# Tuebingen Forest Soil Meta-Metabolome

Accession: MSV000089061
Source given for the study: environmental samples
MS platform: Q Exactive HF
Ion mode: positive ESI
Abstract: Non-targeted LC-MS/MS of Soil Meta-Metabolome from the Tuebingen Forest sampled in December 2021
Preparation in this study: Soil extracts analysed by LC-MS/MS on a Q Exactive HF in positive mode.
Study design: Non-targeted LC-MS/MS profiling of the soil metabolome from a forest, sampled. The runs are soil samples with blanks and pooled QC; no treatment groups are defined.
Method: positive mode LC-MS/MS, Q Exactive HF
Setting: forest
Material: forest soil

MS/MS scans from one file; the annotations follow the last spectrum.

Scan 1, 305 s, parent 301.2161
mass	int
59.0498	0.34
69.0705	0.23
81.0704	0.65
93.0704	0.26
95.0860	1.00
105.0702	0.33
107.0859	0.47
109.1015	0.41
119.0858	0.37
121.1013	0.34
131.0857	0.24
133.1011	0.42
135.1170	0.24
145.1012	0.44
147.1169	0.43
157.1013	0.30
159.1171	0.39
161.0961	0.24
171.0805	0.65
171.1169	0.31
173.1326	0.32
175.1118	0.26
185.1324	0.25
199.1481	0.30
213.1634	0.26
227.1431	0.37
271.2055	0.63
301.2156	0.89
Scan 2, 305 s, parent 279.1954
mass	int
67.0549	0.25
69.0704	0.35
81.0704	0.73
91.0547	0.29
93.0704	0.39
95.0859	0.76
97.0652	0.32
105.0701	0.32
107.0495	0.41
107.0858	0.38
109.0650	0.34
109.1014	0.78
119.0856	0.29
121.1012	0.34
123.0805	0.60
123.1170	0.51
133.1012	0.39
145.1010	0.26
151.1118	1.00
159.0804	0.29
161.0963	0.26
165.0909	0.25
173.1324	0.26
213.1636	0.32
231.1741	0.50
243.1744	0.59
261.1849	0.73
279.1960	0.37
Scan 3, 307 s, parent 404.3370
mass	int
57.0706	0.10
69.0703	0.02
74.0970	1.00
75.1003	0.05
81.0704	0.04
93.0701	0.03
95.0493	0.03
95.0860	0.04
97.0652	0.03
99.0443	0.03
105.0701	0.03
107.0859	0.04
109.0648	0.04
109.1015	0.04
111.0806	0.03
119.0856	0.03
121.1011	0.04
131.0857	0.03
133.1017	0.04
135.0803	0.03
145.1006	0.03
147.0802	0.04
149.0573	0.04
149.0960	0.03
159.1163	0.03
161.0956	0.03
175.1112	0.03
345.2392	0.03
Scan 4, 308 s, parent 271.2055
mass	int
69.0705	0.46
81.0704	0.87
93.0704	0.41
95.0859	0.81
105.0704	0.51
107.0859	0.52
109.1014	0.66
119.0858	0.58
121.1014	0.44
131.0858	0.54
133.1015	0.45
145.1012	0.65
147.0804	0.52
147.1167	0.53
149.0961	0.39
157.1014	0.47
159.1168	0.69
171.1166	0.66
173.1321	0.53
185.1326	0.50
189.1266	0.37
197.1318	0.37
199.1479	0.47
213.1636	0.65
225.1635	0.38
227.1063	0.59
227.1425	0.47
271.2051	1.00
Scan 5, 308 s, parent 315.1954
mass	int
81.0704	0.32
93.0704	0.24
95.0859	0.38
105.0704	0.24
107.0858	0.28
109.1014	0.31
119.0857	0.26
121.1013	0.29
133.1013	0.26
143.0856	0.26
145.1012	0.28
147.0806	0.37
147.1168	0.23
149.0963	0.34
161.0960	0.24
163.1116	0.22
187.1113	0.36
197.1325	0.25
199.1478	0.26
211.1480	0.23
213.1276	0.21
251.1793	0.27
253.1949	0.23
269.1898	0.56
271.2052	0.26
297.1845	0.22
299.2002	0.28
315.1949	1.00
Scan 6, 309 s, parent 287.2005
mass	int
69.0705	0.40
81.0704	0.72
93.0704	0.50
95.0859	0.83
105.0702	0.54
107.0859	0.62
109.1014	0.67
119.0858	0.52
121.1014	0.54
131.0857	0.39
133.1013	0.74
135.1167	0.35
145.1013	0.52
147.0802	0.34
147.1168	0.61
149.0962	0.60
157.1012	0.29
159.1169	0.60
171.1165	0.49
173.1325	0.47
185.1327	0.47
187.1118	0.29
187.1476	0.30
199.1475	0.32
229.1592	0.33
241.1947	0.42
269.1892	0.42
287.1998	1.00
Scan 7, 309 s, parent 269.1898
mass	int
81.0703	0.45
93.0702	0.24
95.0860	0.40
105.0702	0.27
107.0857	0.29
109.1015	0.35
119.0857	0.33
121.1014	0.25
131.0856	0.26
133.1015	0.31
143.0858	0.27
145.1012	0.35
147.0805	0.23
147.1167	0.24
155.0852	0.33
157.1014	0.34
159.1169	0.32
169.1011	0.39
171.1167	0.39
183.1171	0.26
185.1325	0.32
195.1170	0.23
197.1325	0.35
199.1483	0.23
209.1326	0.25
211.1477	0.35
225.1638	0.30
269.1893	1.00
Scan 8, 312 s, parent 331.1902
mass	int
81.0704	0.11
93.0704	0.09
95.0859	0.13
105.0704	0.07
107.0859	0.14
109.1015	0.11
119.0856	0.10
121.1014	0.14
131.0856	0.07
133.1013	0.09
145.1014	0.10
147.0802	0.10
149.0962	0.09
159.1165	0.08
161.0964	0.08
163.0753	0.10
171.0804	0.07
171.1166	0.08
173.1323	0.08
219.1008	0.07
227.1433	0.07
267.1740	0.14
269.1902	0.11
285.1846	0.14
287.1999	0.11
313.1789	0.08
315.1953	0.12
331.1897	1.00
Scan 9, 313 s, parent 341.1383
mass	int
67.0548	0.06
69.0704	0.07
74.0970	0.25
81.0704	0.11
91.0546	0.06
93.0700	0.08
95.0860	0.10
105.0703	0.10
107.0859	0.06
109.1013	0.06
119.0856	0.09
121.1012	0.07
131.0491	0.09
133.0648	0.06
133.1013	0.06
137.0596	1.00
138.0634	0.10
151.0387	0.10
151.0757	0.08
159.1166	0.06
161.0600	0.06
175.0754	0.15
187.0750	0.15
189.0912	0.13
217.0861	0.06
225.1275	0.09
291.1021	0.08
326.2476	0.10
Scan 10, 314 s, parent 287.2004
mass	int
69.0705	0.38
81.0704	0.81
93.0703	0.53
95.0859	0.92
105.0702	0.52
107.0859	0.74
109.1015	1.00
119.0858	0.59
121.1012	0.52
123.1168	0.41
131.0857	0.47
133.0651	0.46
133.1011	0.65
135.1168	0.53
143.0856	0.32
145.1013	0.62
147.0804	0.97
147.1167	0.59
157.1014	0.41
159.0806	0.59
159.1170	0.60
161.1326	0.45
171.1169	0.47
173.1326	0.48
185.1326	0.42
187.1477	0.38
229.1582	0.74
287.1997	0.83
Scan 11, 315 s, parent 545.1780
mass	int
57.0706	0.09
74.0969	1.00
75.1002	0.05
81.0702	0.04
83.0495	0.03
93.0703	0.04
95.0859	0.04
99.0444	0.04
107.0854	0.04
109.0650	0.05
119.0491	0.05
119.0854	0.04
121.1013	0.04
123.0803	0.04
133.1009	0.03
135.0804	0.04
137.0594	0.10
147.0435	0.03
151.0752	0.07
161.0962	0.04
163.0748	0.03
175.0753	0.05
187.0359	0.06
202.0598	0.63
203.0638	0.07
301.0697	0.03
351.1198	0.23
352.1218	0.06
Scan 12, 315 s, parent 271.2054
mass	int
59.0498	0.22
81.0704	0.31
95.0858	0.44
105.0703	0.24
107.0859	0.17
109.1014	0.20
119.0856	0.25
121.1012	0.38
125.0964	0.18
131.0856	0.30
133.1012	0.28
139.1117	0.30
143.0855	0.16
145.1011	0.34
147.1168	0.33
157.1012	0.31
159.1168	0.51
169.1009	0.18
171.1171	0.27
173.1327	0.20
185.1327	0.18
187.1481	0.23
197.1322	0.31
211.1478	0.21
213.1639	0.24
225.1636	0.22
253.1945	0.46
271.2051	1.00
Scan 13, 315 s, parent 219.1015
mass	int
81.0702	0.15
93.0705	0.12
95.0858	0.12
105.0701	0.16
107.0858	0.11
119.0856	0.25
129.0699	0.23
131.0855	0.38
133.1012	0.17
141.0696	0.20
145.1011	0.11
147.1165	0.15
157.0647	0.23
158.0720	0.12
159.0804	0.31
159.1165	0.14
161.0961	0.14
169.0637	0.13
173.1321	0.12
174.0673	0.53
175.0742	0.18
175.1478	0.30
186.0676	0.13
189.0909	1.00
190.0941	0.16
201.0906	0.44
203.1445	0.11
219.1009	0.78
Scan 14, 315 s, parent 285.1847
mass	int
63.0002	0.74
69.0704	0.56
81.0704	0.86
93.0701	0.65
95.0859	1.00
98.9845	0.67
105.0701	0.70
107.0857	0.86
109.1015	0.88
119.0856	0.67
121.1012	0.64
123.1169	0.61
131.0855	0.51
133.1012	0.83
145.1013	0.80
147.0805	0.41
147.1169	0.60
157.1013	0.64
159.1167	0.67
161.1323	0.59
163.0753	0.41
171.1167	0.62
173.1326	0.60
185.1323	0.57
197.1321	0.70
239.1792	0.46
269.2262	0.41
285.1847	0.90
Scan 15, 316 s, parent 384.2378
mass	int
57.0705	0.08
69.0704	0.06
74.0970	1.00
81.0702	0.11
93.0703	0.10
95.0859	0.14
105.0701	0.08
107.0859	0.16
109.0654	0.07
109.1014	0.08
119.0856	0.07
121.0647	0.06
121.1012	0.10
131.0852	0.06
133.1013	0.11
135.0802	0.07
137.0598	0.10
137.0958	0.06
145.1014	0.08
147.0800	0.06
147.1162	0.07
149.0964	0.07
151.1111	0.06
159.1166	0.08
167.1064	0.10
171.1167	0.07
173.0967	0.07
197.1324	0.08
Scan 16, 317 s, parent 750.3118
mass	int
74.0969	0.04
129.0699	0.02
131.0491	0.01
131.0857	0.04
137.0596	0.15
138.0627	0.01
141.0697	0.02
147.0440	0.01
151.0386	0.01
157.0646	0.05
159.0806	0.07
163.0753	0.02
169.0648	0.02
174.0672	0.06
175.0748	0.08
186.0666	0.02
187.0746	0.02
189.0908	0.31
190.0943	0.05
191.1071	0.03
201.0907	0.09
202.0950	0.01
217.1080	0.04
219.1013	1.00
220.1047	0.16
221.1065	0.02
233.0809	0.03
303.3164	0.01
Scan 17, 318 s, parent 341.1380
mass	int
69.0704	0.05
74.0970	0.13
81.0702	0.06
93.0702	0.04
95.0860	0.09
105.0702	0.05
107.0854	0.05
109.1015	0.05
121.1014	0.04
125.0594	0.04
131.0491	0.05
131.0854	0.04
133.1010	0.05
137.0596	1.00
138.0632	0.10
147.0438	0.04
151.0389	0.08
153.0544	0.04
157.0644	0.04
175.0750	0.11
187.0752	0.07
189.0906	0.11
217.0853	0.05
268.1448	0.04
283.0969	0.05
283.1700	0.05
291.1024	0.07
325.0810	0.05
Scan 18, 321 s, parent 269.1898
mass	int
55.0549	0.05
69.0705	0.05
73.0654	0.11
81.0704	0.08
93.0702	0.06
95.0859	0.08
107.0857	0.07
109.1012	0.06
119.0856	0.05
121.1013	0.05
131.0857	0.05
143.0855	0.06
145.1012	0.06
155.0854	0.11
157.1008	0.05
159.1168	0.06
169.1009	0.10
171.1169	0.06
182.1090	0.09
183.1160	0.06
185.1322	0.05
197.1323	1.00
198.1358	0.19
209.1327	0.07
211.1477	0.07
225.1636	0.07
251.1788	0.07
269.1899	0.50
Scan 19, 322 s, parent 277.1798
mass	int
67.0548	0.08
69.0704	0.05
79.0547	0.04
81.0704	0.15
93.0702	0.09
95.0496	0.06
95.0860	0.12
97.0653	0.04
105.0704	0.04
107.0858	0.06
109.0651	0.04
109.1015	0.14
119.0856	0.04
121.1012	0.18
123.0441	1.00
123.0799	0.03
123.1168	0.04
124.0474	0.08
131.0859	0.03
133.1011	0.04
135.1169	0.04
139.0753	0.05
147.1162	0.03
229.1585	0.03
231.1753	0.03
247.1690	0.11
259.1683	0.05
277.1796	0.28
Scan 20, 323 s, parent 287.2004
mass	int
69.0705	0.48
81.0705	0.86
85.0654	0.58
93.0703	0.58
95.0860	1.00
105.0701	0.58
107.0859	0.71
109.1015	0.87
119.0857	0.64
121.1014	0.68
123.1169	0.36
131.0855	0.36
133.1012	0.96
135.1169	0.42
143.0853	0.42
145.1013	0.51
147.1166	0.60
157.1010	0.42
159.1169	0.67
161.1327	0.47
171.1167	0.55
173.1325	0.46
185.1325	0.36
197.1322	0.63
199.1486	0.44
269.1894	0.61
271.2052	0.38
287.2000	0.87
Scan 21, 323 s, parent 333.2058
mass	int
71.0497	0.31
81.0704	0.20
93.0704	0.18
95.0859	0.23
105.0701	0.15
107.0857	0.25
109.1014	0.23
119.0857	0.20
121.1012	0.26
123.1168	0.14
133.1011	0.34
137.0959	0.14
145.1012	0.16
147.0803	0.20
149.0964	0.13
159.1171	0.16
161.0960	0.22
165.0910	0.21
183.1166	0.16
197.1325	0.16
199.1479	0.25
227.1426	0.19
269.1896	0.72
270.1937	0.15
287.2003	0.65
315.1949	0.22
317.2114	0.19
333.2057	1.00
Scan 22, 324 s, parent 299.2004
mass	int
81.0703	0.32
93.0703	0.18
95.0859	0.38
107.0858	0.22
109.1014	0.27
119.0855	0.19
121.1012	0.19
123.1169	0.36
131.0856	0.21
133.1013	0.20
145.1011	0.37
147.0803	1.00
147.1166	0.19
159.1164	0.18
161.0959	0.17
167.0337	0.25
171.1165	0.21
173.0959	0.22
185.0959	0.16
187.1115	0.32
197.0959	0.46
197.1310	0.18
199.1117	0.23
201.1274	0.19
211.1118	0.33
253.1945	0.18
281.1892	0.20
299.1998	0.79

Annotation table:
1 (301.2161): Composition C20H29O2+; not identified further.
Annotated peaks: 301.2156 precursor; 271.2055 C19H27O+ (CH2O lost); 227.1431 C16H19O+ (C4H10O lost); 213.1634 C16H21+ (C4H8O2 lost); 199.1481 C15H19+ (C5H10O2 lost); 185.1324 C14H17+ (C6H12O2 lost); 175.1118 C12H15O+ (C8H14O lost); 171.0805 C12H11O+ (C8H18O lost); 161.0961 C11H13O+ (C9H16O lost); 119.0858 C9H11+ (C11H18O2 lost); 109.1015 C8H13+ (C12H16O2 lost); 107.0859 C8H11+ (C12H18O2 lost); 105.0702 C8H9+ (C12H20O2 lost); 95.0860 C7H11+; 93.0704 C7H9+; 81.0704 C6H9+; 69.0705 C5H9+; 59.0498 C3H7O+
2 (279.1954): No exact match. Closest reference: FA 18:2;O3 ([M+H-2H2O]+ 293.2111), shifted by -14.0157 (-CH2). Ion formula C17H27O3+. The link is tentative.
Annotated peaks: 279.1960 precursor; 261.1849 C17H25O2+ (H2O lost); 243.1744 C17H23O+ (2 H2O lost); 151.1118 C10H15O+ (C7H12O2 lost); 123.0805 C8H11O+ (C9H16O2 lost); 119.0856 C9H11+ (C8H16O3 lost); 109.1014 C8H13+ (C9H14O3 lost); 109.0650 C7H9O+ (C10H18O2 lost); 107.0858 C8H11+ (C9H16O3 lost); 107.0495 C7H7O+ (C10H20O2 lost); 105.0701 C8H9+ (C9H18O3 lost); 97.0652 C6H9O+ (C11H18O2 lost); 95.0859 C7H11+ (C10H16O3 lost); 93.0704 C7H9+ (C10H18O3 lost); 91.0547 C7H7+ (C10H20O3 lost); 81.0704 C6H9+ (C11H18O3 lost); 69.0704 C5H9+; 67.0549 C5H7+
3 (404.3370): Unassigned.
4 (271.2055): Composition C19H27O+; not identified further.
Annotated peaks: 271.2051 precursor; 227.1425 C16H19O+ (C3H8 lost); 225.1635 C17H21+ (C2H6O lost); 213.1636 C16H21+ (C3H6O lost); 199.1479 C15H19+ (C4H8O lost); 197.1318 C15H17+ (C4H10O lost); 185.1326 C14H17+ (C5H10O lost); 147.0804 C10H11O+ (C9H16 lost); 119.0858 C9H11+ (C10H16O lost); 109.1014 C8H13+ (C11H14O lost); 107.0859 C8H11+ (C11H16O lost); 105.0704 C8H9+ (C11H18O lost); 95.0859 C7H11+ (C12H16O lost); 93.0704 C7H9+ (C12H18O lost); 81.0704 C6H9+ (C13H18O lost); 69.0705 C5H9+
5 (315.1954): Composition C20H27O3+; not identified further.
Annotated peaks: 315.1949 precursor; 297.1845 C20H25O2+ (H2O lost); 271.2052 C19H27O+ (CO2 lost); 269.1898 C19H25O+ (CH2O2 lost); 253.1949 C19H25+ (CH2O3 lost); 251.1793 C19H23+ (CH2O2 + H2O lost); 213.1276 C15H17O+ (C5H10O2 lost); 211.1480 C16H19+ (C4H8O3 lost); 199.1478 C15H19+ (C5H8O3 lost); 197.1325 C15H17+ (C5H10O3 lost); 187.1113 C13H15O+ (C7H12O2 lost); 163.1116 C11H15O+ (C9H12O2 lost); 161.0960 C11H13O+ (C9H14O2 lost); 147.0806 C10H11O+ (C10H16O2 lost); 143.0856 C11H11+ (C9H16O3 lost); 119.0857 C9H11+ (C11H16O3 lost); 109.1014 C8H13+; 107.0858 C8H11+; 105.0704 C8H9+; 95.0859 C7H11+; 93.0704 C7H9+; 81.0704 C6H9+
6 (287.2005): Composition C19H27O2+; not identified further.
Annotated peaks: 287.1998 precursor; 241.1947 C18H25+ (CH2O2 lost); 229.1592 C16H21O+ (C3H6O lost); 199.1475 C15H19+ (C4H8O2 lost); 187.1476 C14H19+ (C5H8O2 lost); 187.1118 C13H15O+ (C6H12O lost); 185.1327 C14H17+ (C5H10O2 lost); 147.0802 C10H11O+ (C9H16O lost); 119.0858 C9H11+ (C10H16O2 lost); 109.1014 C8H13+ (C11H14O2 lost); 107.0859 C8H11+ (C11H16O2 lost); 105.0702 C8H9+ (C11H18O2 lost); 95.0859 C7H11+ (C12H16O2 lost); 93.0704 C7H9+ (C12H18O2 lost); 81.0704 C6H9+; 69.0705 C5H9+
7 (269.1898): Composition C19H25O+; not identified further.
Annotated peaks: 269.1893 precursor; 225.1638 C17H21+ (C2H4O lost); 211.1477 C16H19+ (C3H6O lost); 209.1326 C16H17+ (C3H8O lost); 199.1483 C15H19+ (C4H6O lost); 197.1325 C15H17+ (C4H8O lost); 195.1170 C15H15+ (C4H10O lost); 185.1325 C14H17+ (C5H8O lost); 183.1171 C14H15+ (C5H10O lost); 169.1011 C13H13+ (C6H12O lost); 155.0852 C12H11+ (C7H14O lost); 147.0805 C10H11O+ (C9H14 lost); 143.0858 C11H11+ (C8H14O lost); 119.0857 C9H11+ (C10H14O lost); 109.1015 C8H13+ (C11H12O lost); 107.0857 C8H11+ (C11H14O lost); 105.0702 C8H9+ (C11H16O lost); 95.0860 C7H11+ (C12H14O lost); 93.0702 C7H9+ (C12H16O lost); 81.0703 C6H9+ (C13H16O lost)
8 (331.1902): Composition C20H27O4+; not identified further.
Annotated peaks: 331.1897 precursor; 285.1846 C19H25O2+ (CH2O2 lost); 269.1902 C19H25O+ (CH2O3 lost); 267.1740 C19H23O+ (CH2O2 + H2O lost); 227.1433 C16H19O+ (C4H8O3 lost); 171.0804 C12H11O+ (C8H16O3 lost); 163.0753 C10H11O2+ (C10H16O2 lost); 161.0964 C11H13O+ (C9H14O3 lost); 147.0802 C10H11O+ (C10H16O3 lost); 119.0856 C9H11+; 109.1015 C8H13+; 107.0859 C8H11+; 105.0704 C8H9+; 95.0859 C7H11+; 93.0704 C7H9+; 81.0704 C6H9+
9 (341.1383): Composition C20H21O5+; not identified further.
Annotated peaks: 291.1021 C19H15O3+ (CH6O2 lost); 225.1275 C16H17O+ (C4H4O4 lost); 217.0861 C13H13O3+ (C7H8O2 lost); 189.0912 C12H13O2+ (C8H8O3 lost); 187.0750 C12H11O2+ (C8H10O3 lost); 175.0754 C11H11O2+ (C9H10O3 lost); 161.0600 C10H9O2+ (C10H12O3 lost); 151.0757 C9H11O2+ (C11H10O3 lost); 151.0387 C8H7O3+ (C12H14O2 lost); 137.0596 C8H9O2+; 133.0648 C9H9O+; 131.0491 C9H7O+; 119.0856 C9H11+; 109.1013 C8H13+; 107.0859 C8H11+; 105.0703 C8H9+; 95.0860 C7H11+; 93.0700 C7H9+; 91.0546 C7H7+; 81.0704 C6H9+; 69.0704 C5H9+; 67.0548 C5H7+
10 (287.2004): Composition C19H27O2+; not identified further.
Annotated peaks: 287.1997 precursor; 229.1582 C16H21O+ (C3H6O lost); 187.1477 C14H19+ (C5H8O2 lost); 185.1326 C14H17+ (C5H10O2 lost); 161.1326 C12H17+ (C7H10O2 lost); 159.0806 C11H11O+ (C8H16O lost); 147.0804 C10H11O+ (C9H16O lost); 143.0856 C11H11+ (C8H16O2 lost); 133.0651 C9H9O+ (C10H18O lost); 119.0858 C9H11+ (C10H16O2 lost); 109.1015 C8H13+ (C11H14O2 lost); 107.0859 C8H11+ (C11H16O2 lost); 105.0702 C8H9+ (C11H18O2 lost); 95.0859 C7H11+ (C12H16O2 lost); 93.0703 C7H9+ (C12H18O2 lost); 81.0704 C6H9+; 69.0705 C5H9+
11 (545.1780): No confident match or formula.
12 (271.2054): Composition C19H27O+; not identified further. Class: Steroids and steroid derivatives.
Annotated peaks: 271.2051 precursor; 253.1945 C19H25+ (H2O lost); 225.1636 C17H21+ (C2H6O lost); 213.1639 C16H21+ (C3H6O lost); 211.1478 C16H19+ (C3H8O lost); 197.1322 C15H17+ (C4H10O lost); 187.1481 C14H19+ (C5H8O lost); 185.1327 C14H17+ (C5H10O lost); 169.1009 C13H13+ (C6H14O lost); 143.0855 C11H11+ (C8H16O lost); 139.1117 C9H15O+ (C10H12 lost); 125.0964 C8H13O+ (C11H14 lost); 119.0856 C9H11+ (C10H16O lost); 109.1014 C8H13+ (C11H14O lost); 107.0859 C8H11+ (C11H16O lost); 105.0703 C8H9+ (C11H18O lost); 95.0858 C7H11+ (C12H16O lost); 81.0704 C6H9+ (C13H18O lost); 59.0498 C3H7O+
13 (219.1015): Composition C13H15O3+; not identified further.
Annotated peaks: 219.1009 precursor; 201.0906 C13H13O2+ (H2O lost); 189.0909 C12H13O2+ (CH2O lost); 186.0676 C12H10O2+•; 174.0673 C11H10O2+•; 161.0961 C11H13O+ (C2H2O2 lost); 159.0804 C11H11O+ (C2H4O2 lost); 158.0720 C11H10O+•; 157.0647 C11H9O+ (C2H6O2 lost); 141.0696 C11H9+ (C2H6O3 lost); 129.0699 C10H9+ (C3H6O3 lost); 119.0856 C9H11+ (C4H4O3 lost); 107.0858 C8H11+ (C5H4O3 lost); 105.0701 C8H9+ (C5H6O3 lost); 95.0858 C7H11+ (C6H4O3 lost); 93.0705 C7H9+ (C6H6O3 lost); 81.0702 C6H9+ (C7H6O3 lost)
14 (285.1847): Composition C19H25O2+; not identified further.
Annotated peaks: 285.1847 precursor; 239.1792 C18H23+ (CH2O2 lost); 197.1321 C15H17+ (C4H8O2 lost); 185.1323 C14H17+ (C5H8O2 lost); 163.0753 C10H11O2+ (C9H14 lost); 161.1323 C12H17+ (C7H8O2 lost); 147.0805 C10H11O+ (C9H14O lost); 119.0856 C9H11+ (C10H14O2 lost); 109.1015 C8H13+ (C11H12O2 lost); 107.0857 C8H11+ (C11H14O2 lost); 105.0701 C8H9+ (C11H16O2 lost); 95.0859 C7H11+ (C12H14O2 lost); 93.0701 C7H9+ (C12H16O2 lost); 81.0704 C6H9+; 69.0704 C5H9+
15 (384.2378): Composition C20H34NO6+; not identified further.
Annotated peaks: 197.1324 C15H17+ (C5H17NO6 lost); 173.0967 C12H13O+; 167.1064 C10H15O2+; 151.1111 C10H15O+; 147.0800 C10H11O+; 137.0958 C9H13O+; 137.0598 C8H9O2+; 135.0802 C9H11O+; 121.0647 C8H9O+; 119.0856 C9H11+; 109.1014 C8H13+; 109.0654 C7H9O+; 107.0859 C8H11+; 105.0701 C8H9+; 95.0859 C7H11+; 93.0703 C7H9+; 81.0702 C6H9+; 69.0704 C5H9+; 57.0705 C4H9+
16 (750.3118): No annotation.
17 (341.1380): Composition C20H21O5+; not identified further.
Chance of each structure: 23% pinoresinol, COc1cc(C2OCC3C(c4ccc(O)c(OC)c4)OCC23)ccc1O as [M+H-H2O]+; 3% COc1cc(C2OCC3C(c4ccc5c(c4)CO5)OCC23)ccc1O as [M+H]+; 74% not listed
Annotated peaks: 291.1024 C19H15O3+ (CH6O2 lost); 283.0969 C17H15O4+ (C3H6O lost); 217.0853 C13H13O3+ (C7H8O2 lost); 189.0906 C12H13O2+ (C8H8O3 lost); 187.0752 C12H11O2+ (C8H10O3 lost); 175.0750 C11H11O2+ (C9H10O3 lost); 157.0644 C11H9O+ (C9H12O4 lost); 153.0544 C8H9O3+ (C12H12O2 lost); 151.0389 C8H7O3+ (C12H14O2 lost); 147.0438 C9H7O2+ (C11H14O3 lost); 137.0596 C8H9O2+; 131.0491 C9H7O+; 109.1015 C8H13+; 107.0854 C8H11+; 105.0702 C8H9+; 95.0860 C7H11+; 93.0702 C7H9+; 81.0702 C6H9+; 69.0704 C5H9+
18 (269.1898): Composition C19H25O+; not identified further. Possibly an in-source product of 20.
Annotated peaks: 269.1899 precursor; 251.1788 C19H23+ (H2O lost); 225.1636 C17H21+ (C2H4O lost); 211.1477 C16H19+ (C3H6O lost); 209.1327 C16H17+ (C3H8O lost); 197.1323 C15H17+ (C4H8O lost); 185.1322 C14H17+ (C5H8O lost); 169.1009 C13H13+ (C6H12O lost); 155.0854 C12H11+ (C7H14O lost); 143.0855 C11H11+ (C8H14O lost); 119.0856 C9H11+ (C10H14O lost); 109.1012 C8H13+ (C11H12O lost); 107.0857 C8H11+ (C11H14O lost); 95.0859 C7H11+ (C12H14O lost); 93.0702 C7H9+ (C12H16O lost); 81.0704 C6H9+ (C13H16O lost); 73.0654 C4H9O+ (C15H16 lost); 69.0705 C5H9+; 55.0549 C4H7+
19 (277.1798): Composition C17H25O3+; not identified further.
Annotated peaks: 277.1796 precursor; 247.1690 C16H23O2+ (CH2O lost); 139.0753 C8H11O2+ (C9H14O lost); 123.0441 C7H7O2+ (C10H18O lost); 119.0856 C9H11+ (C8H14O3 lost); 109.1015 C8H13+ (C9H12O3 lost); 107.0858 C8H11+ (C9H14O3 lost); 105.0704 C8H9+ (C9H16O3 lost); 97.0653 C6H9O+ (C11H16O2 lost); 95.0860 C7H11+ (C10H14O3 lost); 95.0496 C6H7O+ (C11H18O2 lost); 93.0702 C7H9+ (C10H16O3 lost); 81.0704 C6H9+ (C11H16O3 lost); 69.0704 C5H9+; 67.0548 C5H7+
20 (287.2004): Composition C19H27O2+; not identified further. May be an in-source fragment of 21.
Annotated peaks: 287.2000 precursor; 269.1894 C19H25O+ (H2O lost); 199.1486 C15H19+ (C4H8O2 lost); 197.1322 C15H17+ (C4H10O2 lost); 185.1325 C14H17+ (C5H10O2 lost); 161.1327 C12H17+ (C7H10O2 lost); 143.0853 C11H11+ (C8H16O2 lost); 119.0857 C9H11+ (C10H16O2 lost); 109.1015 C8H13+ (C11H14O2 lost); 107.0859 C8H11+ (C11H16O2 lost); 105.0701 C8H9+ (C11H18O2 lost); 95.0860 C7H11+ (C12H16O2 lost); 93.0703 C7H9+ (C12H18O2 lost); 85.0654 C5H9O+; 81.0705 C6H9+; 69.0705 C5H9+
21 (333.2058): Composition C20H29O4+; not identified further.
Annotated peaks: 333.2057 precursor; 315.1949 C20H27O3+ (H2O lost); 287.2003 C19H27O2+ (CH2O2 lost); 269.1896 C19H25O+ (CH2O2 + H2O lost); 227.1426 C16H19O+ (C4H10O3 lost); 199.1479 C15H19+ (C5H10O4 lost); 197.1325 C15H17+ (C5H12O4 lost); 183.1166 C14H15+ (C6H14O4 lost); 165.0910 C10H13O2+ (C10H16O2 lost); 161.0960 C11H13O+ (C9H16O3 lost); 147.0803 C10H11O+ (C10H18O3 lost); 137.0959 C9H13O+ (C11H16O3 lost); 119.0857 C9H11+; 109.1014 C8H13+; 107.0857 C8H11+; 105.0701 C8H9+; 95.0859 C7H11+; 93.0704 C7H9+; 81.0704 C6H9+; 71.0497 C4H7O+
22 (299.2004): Composition C20H27O2+; not identified further.
Annotated peaks: 299.1998 precursor; 253.1945 C19H25+ (CH2O2 lost); 211.1118 C15H15O+ (C5H12O lost); 201.1274 C14H17O+ (C6H10O lost); 199.1117 C14H15O+ (C6H12O lost); 197.0959 C14H13O+ (C6H14O lost); 187.1115 C13H15O+ (C7H12O lost); 185.0959 C13H13O+ (C7H14O lost); 173.0959 C12H13O+ (C8H14O lost); 161.0959 C11H13O+ (C9H14O lost); 147.0803 C10H11O+ (C10H16O lost); 119.0855 C9H11+ (C11H16O2 lost); 109.1014 C8H13+ (C12H14O2 lost); 107.0858 C8H11+ (C12H16O2 lost); 95.0859 C7H11+; 93.0703 C7H9+; 81.0703 C6H9+
